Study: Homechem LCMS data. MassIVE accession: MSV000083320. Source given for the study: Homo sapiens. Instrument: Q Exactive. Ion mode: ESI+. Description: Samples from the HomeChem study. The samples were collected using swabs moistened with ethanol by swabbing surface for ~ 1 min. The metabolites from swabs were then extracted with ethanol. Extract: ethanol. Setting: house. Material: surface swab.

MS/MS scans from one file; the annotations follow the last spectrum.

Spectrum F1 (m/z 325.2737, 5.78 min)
S, above 25% of base peak: 81.070 [C6H9+] 93.070 [C7H9+] 95.085 [C7H11+] 107.085 [C8H11+] 109.101 [C8H13+] 121.101 129.054 135.117 [C10H15+] 279.195 307.263 [C20H35O2+ (loss of H2O)] 325.274 [C20H37O3+ precursor]. M, 5-25%: 79.054 [C6H7+] 83.086 [C6H11+] 85.065 [C5H9O+] 91.054 [C7H7+] 97.065 [C6H9O+] 97.101 [C7H13+] 99.080 [C6H11O+] 105.070 [C8H9+] 111.081 [C7H11O+] 119.086 [C9H11+] 123.080 123.117 [C9H15+] 125.096 131.085 133.101 137.132 [C10H17+] 145.101 147.117 [C11H15+] 149.132 [C11H17+] 161.132 [C12H17+] 223.133 261.258 279.231 289.253 [C20H33O+ (loss of 2 H2O)] 307.190.
Spectrum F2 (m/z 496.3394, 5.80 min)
S, above 25% of base peak: 104.107 [C5H14NO+] 184.073 [C5H15NO4P+]. M, 5-25%: 86.096 [C5H12N+] 125.000 [C2H6O4P+] 478.329 [C24H49NO6P+ (loss of H2O)] 496.340 [C24H51NO7P+ precursor]. W, below 5%: 313.273.
Spectrum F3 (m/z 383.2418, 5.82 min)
S, above 25% of base peak: 81.070 [C6H9+] 95.085 [C7H11+] 107.085 [C8H11+] 125.096 167.107 [C10H15O2+] 217.143 [C11H21O4+] 383.241 [C21H35O6+ precursor]. M, 5-25%: 79.054 [C6H7+] 83.086 [C6H11+] 91.054 [C7H7+] 93.070 [C7H9+] 97.065 [C6H9O+] 97.101 [C7H13+] 105.070 [C8H9+] 109.065 [C7H9O+] 109.101 [C8H13+] 111.080 [C7H11O+] 121.101 123.080 123.117 [C9H15+] 131.085 [C10H11+] 133.101 135.080 139.075 [C8H11O2+] 145.101 [C11H13+] 149.096 [C10H13O+] 151.075 [C9H11O2+] 151.112 [C10H15O+] 153.091 [C9H13O2+] 175.112 [C12H15O+] 189.112 [C9H17O4+] 273.185 [C18H25O2+] 291.195 [C18H27O3+ (loss of C3H8O3)] 365.233 [C21H33O5+ (loss of H2O)]. W, below 5%: 175.097 [C8H15O4+] 187.133 [C10H19O3+].

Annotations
F1 (325.2737): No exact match. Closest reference: FA 20:2 ([M+H]+ 309.2788), shifted by +15.9949 (+O). Formula C20H36O3, [M+H]+. Probably an extra oxygen (hydroxylated or oxidized form); the site is not known. The scaffold is a hypothesis.
F2 (496.3394): Level 3: LPC 16:0 | C24H50NO7P | [M+H]+.
F3 (383.2418): Best ion formula, uncertain: C21H35O6+. This ion alone may not settle the call. Estimated probability 0.69.
